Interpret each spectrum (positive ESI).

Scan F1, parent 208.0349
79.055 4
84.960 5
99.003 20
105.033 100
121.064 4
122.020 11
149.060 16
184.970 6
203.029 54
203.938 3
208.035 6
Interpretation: Not annotated. RT = 3.0 min

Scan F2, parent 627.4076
70.065 89 C4H8N+
72.081 26 C4H10N+
86.096 76 C5H12N+
98.060 4
169.133 42 C9H17N2O+
183.149 54 C10H19N2O+
185.165 21 C10H21N2O+
197.128 70 C10H17N2O2+
211.144 94 C11H19N2O2+
213.160 17 C11H21N2O2+
219.134 5 C9H19N2O4+
282.217 4
292.202 8 C16H26N3O2+
310.212 100 C16H28N3O3+
311.215 4
381.286 22
409.280 40
410.285 4
423.296 14
522.365 7 C27H48N5O5+ (loss of C3H7NO3)
Interpretation: Likely formula C30H54N6O8 ([M+H]+, ion C30H55N6O8+). RT = 3.1 min

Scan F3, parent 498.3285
70.065 100 C4H8N+
86.097 20 C5H12N+
183.149 68 C10H19N2O+
185.165 13 C10H21N2O+
189.123 13 C8H17N2O3+
211.144 43 C11H19N2O2+
286.176 87 C13H24N3O4+
Interpretation: Likely formula C24H43N5O6 ([M+H]+, ion C24H44N5O6+). RT = 2.9 min.
Structure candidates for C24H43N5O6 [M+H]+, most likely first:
CC(C)CC(N)C(=O)NC(C(=O)N1CCCC1C(=O)NC(CC(C)C)C(=O)NCC(=O)O)C(C)C (in silico) 0.07
CCC(C)C(N)C(=O)NC(C(=O)N1CCCC1C(=O)NC(CC(C)C)C(=O)NCC(=O)O)C(C)C (in silico) 0.03
other 0.90

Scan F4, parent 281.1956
59.050 100 C3H7O+
70.065 6
89.060 37 C4H9O2+ (loss of C9H20O4)
101.060 3
103.075 35 C5H11O2+ (loss of C8H18O4)
117.091 6 C6H13O2+ (loss of C7H16O4)
147.101 12 C7H15O3+ (loss of C6H14O3)
Interpretation: Likely formula C13H28O6 ([M+H]+, ion C13H29O6+). Class: Organooxygen compounds. RT = 2.8 min

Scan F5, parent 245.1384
55.055 22 C4H7+ (loss of C8H14O5)
57.034 15 C3H5O+ (loss of C9H16O4)
67.055 13 C5H7+ (loss of C7H14O5)
69.034 4 C4H5O+ (loss of C8H16O4)
69.070 3
70.065 9
79.055 6 C6H7+ (loss of C6H14O5)
81.070 4 C6H9+ (loss of C6H12O5)
83.086 31 C6H11+ (loss of C6H10O5)
93.070 5 C7H9+ (loss of C5H12O5)
97.101 90 C7H13+ (loss of C5H8O5)
107.086 23 C8H11+ (loss of C4H10O5)
109.101 5 C8H13+ (loss of C4H8O5)
125.096 100 C8H13O+ (loss of C4H8O4)
135.081 9 C9H11O+ (loss of C3H10O4)
143.107 5 C8H15O2+ (loss of C4H6O3)
153.091 5 C9H13O2+ (loss of C3H8O3)
171.102 22 C9H15O3+ (loss of C3H6O2)
189.112 80 C9H17O4+ (loss of C3H4O)
190.115 5
245.138 63 C12H21O5+ (precursor)
Interpretation: The ion is C12H21O5+. RT = 3.1 min

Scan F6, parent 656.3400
70.065 100 C4H8N+
84.045 5 C4H6NO+
86.096 4 C5H12N+
98.060 4 C5H8NO+
101.071 8 C4H9N2O+
115.087 14 C5H11N2O+
126.055 6 C6H8NO2+
128.107 3
141.102 56 C7H13N2O+
169.097 44 C8H13N2O2+
195.113 5 C10H15N2O2+
198.124 4
226.119 26 C10H16N3O3+
263.139 26 C14H19N2O3+
266.150 4 C13H20N3O3+
283.176 7 C13H23N4O3+
323.171 13
366.213 6
394.208 23 C18H28N5O5+
488.251 3
Interpretation: Likely formula C32H45N7O8 ([M+H]+, ion C32H46N7O8+). Class: Polypeptides. RT = 2.8 min.
Structure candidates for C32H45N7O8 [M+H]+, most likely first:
CC(N)C(=O)N1CCCC1C(=O)N1CCCC1C(=O)NC(CCC(N)=O)C(=O)N1CCCC1C(=O)NC(Cc1ccccc1)C(=O)O (in silico) 0.22
other 0.78

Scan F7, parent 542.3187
70.065 100 C4H8N+
86.097 13 C5H12N+
183.149 68 C10H19N2O+
187.108 16 C8H15N2O3+
211.144 64 C11H19N2O2+
215.103 3
231.170 11 C11H23N2O3+
312.157 4
328.223 61 C16H30N3O4+
329.225 3
Interpretation: Likely formula C25H43N5O8 ([M+H]+, ion C25H44N5O8+). Class: Polypeptides. RT = 3.0 min.
Structure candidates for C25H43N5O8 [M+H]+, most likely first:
CC(C)CC(NC(=O)C1CCCN1C(=O)C(NC(=O)C(N)CC(=O)O)C(C)C)C(=O)NC(C(=O)O)C(C)C (in silico) 0.14
CCC(C)C(NC(=O)C1CCCN1C(=O)C(NC(=O)C(N)CC(=O)O)C(C)C)C(=O)NC(C(=O)O)C(C)C (in silico) 0.06
other 0.80

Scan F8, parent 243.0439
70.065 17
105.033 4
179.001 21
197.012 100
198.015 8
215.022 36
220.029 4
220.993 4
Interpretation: Unknown. RT = 3.0 min

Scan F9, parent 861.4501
69.075 3
70.065 100 C4H8N+
98.060 67 C5H8NO+
126.055 69 C6H8NO2+
127.044 4
167.118 14 C9H15N2O+
195.113 37 C10H15N2O2+
279.133 41 C14H19N2O4+
376.186 32 C19H26N3O5+
473.241 16
527.422 4 C33H55N2O3+
Interpretation: Likely formula C44H60N8O10 ([M+H]+, ion C44H61N8O10+). RT = 2.7 min.
Structure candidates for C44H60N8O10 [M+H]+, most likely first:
O=C(O)C(Cc1ccc(O)cc1)NC(=O)C1CCCN1C(=O)C1CCCN1C(=O)C1CCCN1C(=O)C1CCCN1C(=O)C1CCCN1C(=O)C1CCCN1C(=O)C1CCCN1 (in silico) 0.22
other 0.78

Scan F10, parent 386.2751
51.954 3
59.050 48 C3H7O+
70.066 10
87.044 5 C4H7O2+
89.060 100 C4H9O2+
103.076 36 C5H11O2+
133.086 30 C6H13O3+
147.101 35 C7H15O3+
163.061 4
196.232 5
Interpretation: Likely formula C17H36O8 ([M+NH4]+, ion C17H40NO8+). Class: Organooxygen compounds. RT = 3.1 min

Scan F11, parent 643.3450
70.065 100 C4H8N+
98.060 6 C5H8NO+
126.055 7 C6H8NO2+
127.087 7 C6H11N2O+
136.076 51 C8H10NO+
155.082 12 C7H11N2O2+
229.155 25 C11H21N2O3+
233.128 26 C13H17N2O2+
252.134 4 C12H18N3O3+
261.123 16 C14H17N2O3+
286.176 6 C13H24N3O4+
383.229 11 C18H31N4O5+
415.196 4
480.281 12 C23H38N5O6+ (loss of C9H9NO2)
643.344 3 C32H47N6O8+ (precursor)
Interpretation: Likely formula C32H46N6O8 ([M+H]+, ion C32H47N6O8+). Class: Polypeptides. RT = 2.9 min.
Structure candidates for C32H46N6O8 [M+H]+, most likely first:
CCC(C)C(NC(=O)C1CCCN1C(=O)CNC(=O)C1CCCN1C(=O)C1CCCN1C(=O)C(N)Cc1ccc(O)cc1)C(=O)O (in silico) 0.09
CC(C)CC(NC(=O)C1CCCN1C(=O)CNC(=O)C1CCCN1C(=O)C1CCCN1C(=O)C(N)Cc1ccc(O)cc1)C(=O)O (in silico) 0.07
other 0.84

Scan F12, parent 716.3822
70.065 100 C4H8N+
86.096 77 C5H12N+
157.097 30 C7H13N2O2+
167.081 76 C8H11N2O2+
171.076 8 C7H11N2O3+
173.129 6 C8H17N2O2+
185.092 45 C8H13N2O3+
189.087 6 C7H13N2O4+
199.071 8 C8H11N2O4+
199.180 11 C11H23N2O+
202.118 5 C8H16N3O3+
254.113 6 C11H16N3O4+
280.165 35 C14H22N3O3+
298.176 25 C14H24N3O4+
365.145 14
383.156 10
383.264 7
411.260 7
478.228 7
496.239 11
500.309 9
514.250 7 C22H36N5O9+
Interpretation: Likely formula C31H53N7O12 ([M+H]+, ion C31H54N7O12+). RT = 2.8 min

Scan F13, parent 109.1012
55.055 6 C4H7+ (loss of C4H6)
67.055 100 C5H7+ (loss of C3H6)
79.054 10 C6H7+ (loss of C2H6)
81.070 38 C6H9+ (loss of C2H4)
87.004 14
105.003 5
109.101 97 C8H13+ (precursor)
Interpretation: The ion is C8H13+. RT = 2.7 min

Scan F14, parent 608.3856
70.065 8
87.044 12 C4H7O2+
89.060 100 C4H9O2+
131.070 4
133.086 65 C6H13O3+
177.112 14 C8H17O4+
Interpretation: HO-PEG13-OH, OCCOCCOCCOCCOCCOCCOCCOCCOCCOCCOCCOCCOCCO; C26H54O14, [M+NH4]+. No standard was run. Class: Organooxygen compounds. RT = 3.1 min.
Structure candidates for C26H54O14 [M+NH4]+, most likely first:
HO-PEG13-OH, OCCOCCOCCOCCOCCOCCOCCOCCOCCOCCOCCOCCOCCO 0.97
other 0.03

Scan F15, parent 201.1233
60.045 30 C2H6NO+ (loss of C7H11NO2)
86.096 100 C5H12N+ (loss of C4H5NO3)
87.055 33 C3H7N2O+ (loss of C6H10O2)
128.107 13 C7H14NO+ (loss of C2H3NO2)
173.128 63 C8H17N2O2+ (loss of CO)
197.032 3
Interpretation: The ion is C9H17N2O3+. Class: Carboxylic acids and derivatives. RT = 3.0 min

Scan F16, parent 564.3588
87.044 10 C4H7O2+
89.060 100 C4H9O2+
131.070 3 C6H11O3+
133.086 58 C6H13O3+
177.112 17 C8H17O4+
Interpretation: Neutral formula C24H50O13 ([M+NH4]+); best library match dodecaethylene glycol, SMILES C(COCCOCCOCCOCCOCCOCCO)OCCOCCOCCOCCOCCO. RT = 3.0 min

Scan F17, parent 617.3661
70.065 100 C4H8N+
82.111 4
86.097 23 C5H12N+
88.927 4
98.060 22 C5H8NO+
116.071 8 C5H10NO2+
126.055 34 C6H8NO2+
195.112 21 C10H15N2O2+
209.198 5
213.123 81 C10H17N2O3+
214.814 4
310.176 38 C15H24N3O4+
368.834 5
403.945 5
407.230 63 C20H31N4O5+
438.706 5
504.282 9 C25H38N5O6+ (loss of C6H11NO)
Interpretation: Likely formula C31H48N6O7 ([M+H]+, ion C31H49N6O7+). RT = 3.1 min.
Structure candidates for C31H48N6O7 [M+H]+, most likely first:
CC(C)CC(N)C(=O)N1CCCC1C(=O)N1CCCC1C(=O)N1CCCC1C(=O)N1CCCC1C(=O)N1CCCC1C(=O)O 0.23
CCC(C)C(N)C(=O)N1CCCC1C(=O)N1CCCC1C(=O)N1CCCC1C(=O)N1CCCC1C(=O)N1CCCC1C(=O)O (in silico) 0.12
other 0.65

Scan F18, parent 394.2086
70.065 100 C4H8N+
84.044 12 C4H6NO+
98.060 8 C5H8NO+
101.071 21 C4H9N2O+
115.087 16 C5H11N2O+
126.055 9 C6H8NO2+
141.102 76 C7H13N2O+
167.118 6 C9H15N2O+
169.097 72 C8H13N2O2+
195.113 8 C10H15N2O2+ (loss of C8H13N3O3)
198.124 4 C9H16N3O2+ (loss of C9H12N2O3)
212.140 7 C10H18N3O2+ (loss of C8H10N2O3)
226.118 20 C10H16N3O3+ (loss of C8H12N2O2)
266.150 12 C13H20N3O3+ (loss of C5H8N2O2)
283.176 13 C13H23N4O3+ (loss of C5H5NO2)
297.156 6 C13H21N4O4+ (loss of C5H7NO)
323.171 27 C15H23N4O4+ (loss of C3H5NO)
366.213 18 C17H28N5O4+ (loss of CO)
394.209 21 C18H28N5O5+ (precursor)
Interpretation: Likely formula C18H27N5O5 ([M+H]+, ion C18H28N5O5+). Class: Carboxylic acids and derivatives. RT = 2.8 min

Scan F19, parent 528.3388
70.065 77 C4H8N+
72.081 8 C4H10N+
86.097 25 C5H12N+
106.983 5
183.149 80 C10H19N2O+
185.165 8 C10H21N2O+
211.144 100 C11H19N2O2+
233.251 5
310.213 53 C16H28N3O3+
352.217 6
424.239 6
Interpretation: Likely formula C25H45N5O7 ([M+H]+, ion C25H46N5O7+). Class: Polypeptides. RT = 2.9 min

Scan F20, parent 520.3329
70.065 9
87.044 10 C4H7O2+
89.060 100 C4H9O2+
133.086 59 C6H13O3+
177.112 14 C8H17O4+
Interpretation: The ion is C22H50NO12+. Class: Organooxygen compounds. RT = 2.9 min

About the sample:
Sample origin: Homo sapiens
MS platform: Q Exactive
Extract: 80% methanol
Time: 10:00 h
Material: saliva
Study: SEED - Saliva Dataset
Repository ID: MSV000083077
